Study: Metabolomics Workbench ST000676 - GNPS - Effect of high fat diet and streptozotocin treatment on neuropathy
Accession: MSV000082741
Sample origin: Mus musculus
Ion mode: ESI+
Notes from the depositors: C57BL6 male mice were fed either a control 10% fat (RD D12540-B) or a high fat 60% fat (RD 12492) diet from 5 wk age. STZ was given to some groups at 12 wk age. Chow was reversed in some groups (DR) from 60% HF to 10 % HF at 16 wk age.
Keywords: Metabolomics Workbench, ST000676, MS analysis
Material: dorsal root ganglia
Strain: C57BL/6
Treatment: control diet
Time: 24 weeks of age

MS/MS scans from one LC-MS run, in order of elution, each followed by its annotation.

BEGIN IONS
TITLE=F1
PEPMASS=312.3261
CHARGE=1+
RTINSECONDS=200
57.0729 2
60.0850 1
67.0552 1
71.0489 1
71.0865 2 C5H11+
85.1016 1
95.0840 1
109.1026 1
183.1023 1
228.2336 5 C14H30NO+ (loss of C6H12)
267.2672 32 C18H35O+ (loss of C2H7N)
270.1431 1
271.3153 1
277.2182 1
294.2988 1
295.1691 1
295.1962 2
295.2286 1
312.3257 100 C20H42NO+ precursor
END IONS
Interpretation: Ion C20H42NO+, likely [M+H]+ of C20H41NO; structure open. (p = 0.95)

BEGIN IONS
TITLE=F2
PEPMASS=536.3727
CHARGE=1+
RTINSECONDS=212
198.0572 1
281.0488 4
298.3098 6 C19H40NO+
321.3149 2
364.3569 5 C24H46NO+
395.3518 50 C25H47O3+
475.3159 2 C25H48O6P+ (loss of C2H7NO)
495.2657 2
518.3595 14 C27H53NO6P+ (loss of H2O)
518.3920 3
518.5052 3
519.1353 1
536.3706 100 C27H55NO7P+ precursor
END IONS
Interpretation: [M+H]+ of LPE 22:1, C27H54NO7P (rule-based lipid annotation). Double-bond position and branching are not determined.

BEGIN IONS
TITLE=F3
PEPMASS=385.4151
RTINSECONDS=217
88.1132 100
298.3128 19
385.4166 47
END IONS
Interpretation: No confident match or formula.

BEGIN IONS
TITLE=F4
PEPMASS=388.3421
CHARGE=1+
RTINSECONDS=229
71.0869 3
83.0497 2
101.0598 8 C5H9O2+
111.0445 14 C6H7O2+
129.0547 46 C6H9O3+
147.0663 13
241.1806 15
259.1898 20 C14H27O4+
371.2216 6
371.3158 100 C22H43O4+ (loss of NH3)
388.3439 34 C22H46NO4+ precursor
END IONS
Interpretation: Ion formula C22H46NO4+; adduct and structure open. Class: Fatty Acyls. (p = 1.00)

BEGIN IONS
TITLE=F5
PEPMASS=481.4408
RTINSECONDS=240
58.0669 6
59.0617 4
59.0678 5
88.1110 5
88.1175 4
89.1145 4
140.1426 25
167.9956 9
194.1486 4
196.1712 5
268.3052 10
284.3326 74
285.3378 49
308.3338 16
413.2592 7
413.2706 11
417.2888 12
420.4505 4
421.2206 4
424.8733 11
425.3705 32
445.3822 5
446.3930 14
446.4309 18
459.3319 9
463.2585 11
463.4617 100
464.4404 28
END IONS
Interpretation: Unknown.

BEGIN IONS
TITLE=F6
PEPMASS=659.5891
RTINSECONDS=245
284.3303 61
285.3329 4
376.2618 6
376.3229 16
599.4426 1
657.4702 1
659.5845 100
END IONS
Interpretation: Unknown.

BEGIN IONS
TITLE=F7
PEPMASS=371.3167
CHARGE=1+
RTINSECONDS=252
55.0564 3
57.0727 3
59.0628 5
71.0861 5 C5H11+
83.0515 4
101.0595 18 C5H9O2+
111.0438 24 C6H7O2+
129.0544 79 C6H9O3+
147.0650 23 C6H11O4+
241.1808 18 C14H25O3+
259.1895 30 C14H27O4+
284.3330 2
297.3315 3
312.3294 6
353.3617 3
353.3961 11
354.1783 2
354.3433 7
371.3151 100 C22H43O4+ precursor
END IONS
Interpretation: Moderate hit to Di(2-ethylhexyl) adipate, CCCCC(CC)COC(=O)CCCCC(=O)OCC(CC)CCCC; C22H42O4 as [M+H]+. The formula is firmer than the structure. Compound class: Lipids and lipid-like molecules / Fatty Acyls.

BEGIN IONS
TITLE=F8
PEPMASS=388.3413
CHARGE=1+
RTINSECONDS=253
71.0875 3
101.0597 8 C5H9O2+
111.0441 14 C6H7O2+
129.0546 48 C6H9O3+
147.0648 15 C6H11O4+
241.1795 15
259.1917 20 C14H27O4+
371.2307 3
371.3166 100 C22H43O4+ (loss of NH3)
388.3437 22 C22H46NO4+ precursor
END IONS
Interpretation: Ion formula C22H46NO4+; adduct and structure open. Class: Fatty Acyls. (p = 1.00)

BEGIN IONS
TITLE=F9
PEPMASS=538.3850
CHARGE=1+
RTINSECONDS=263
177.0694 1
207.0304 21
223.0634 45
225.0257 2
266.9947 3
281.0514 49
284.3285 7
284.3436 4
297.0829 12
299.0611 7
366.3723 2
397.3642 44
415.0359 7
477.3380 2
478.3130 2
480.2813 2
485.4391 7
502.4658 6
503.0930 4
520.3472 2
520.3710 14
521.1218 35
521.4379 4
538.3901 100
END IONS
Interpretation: LPE 22:0, C27H56NO7P, [M+H]+; lysophosphatidylethanolamine by its class-specific fragments.

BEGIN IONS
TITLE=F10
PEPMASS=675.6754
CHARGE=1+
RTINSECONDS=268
284.3316 8 C19H42N+
285.3351 7
303.3059 6 C22H39+
321.3155 12 C22H41O+
338.3424 100 C22H44NO+
675.6760 35 C44H87N2O2+ precursor
END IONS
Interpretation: Ion formula C44H87N2O2+; adduct and structure open. Class: Fatty Acyls. (p = 0.98)

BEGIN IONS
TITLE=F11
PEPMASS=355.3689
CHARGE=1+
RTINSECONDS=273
69.0714 3
83.0869 3
95.0865 2
97.1016 3
111.1166 2
121.1007 3
135.1166 4
149.1320 3
303.3043 12
321.3150 23
338.3414 100 C22H44NO+ (loss of NH3)
355.3680 3 C22H47N2O+ precursor
END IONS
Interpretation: Best ion formula, uncertain: C22H47N2O+. (p = 0.81)

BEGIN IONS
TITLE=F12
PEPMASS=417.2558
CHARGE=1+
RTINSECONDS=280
249.0685 33 C13H14O3P+
305.1299 43 C17H22O3P+
361.1926 100 C21H30O3P+ (loss of C4H8)
417.2552 90 C25H38O3P+ precursor
END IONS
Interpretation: Ion C25H38O3P+, likely [M+H]+ of C25H37O3P; structure open. Class: Benzene and substituted derivatives. (p = 0.90).
Structure candidates for C25H37O3P [M+H]+, most likely first: CC(C)(C)c1ccc(OP(C)(=O)Oc2ccc(C(C)(C)C)cc2C(C)(C)C)cc1 (in silico) 0.08; Cc1ccc(OP(O)Oc2ccc(C(C)(C)C)cc2C(C)(C)C)c(C(C)(C)C)c1 0.05; Cc1cc(C(C)(C)C)ccc1OP(O)Oc1ccc(C(C)(C)C)cc1C(C)(C)C 0.04; none of these 0.83
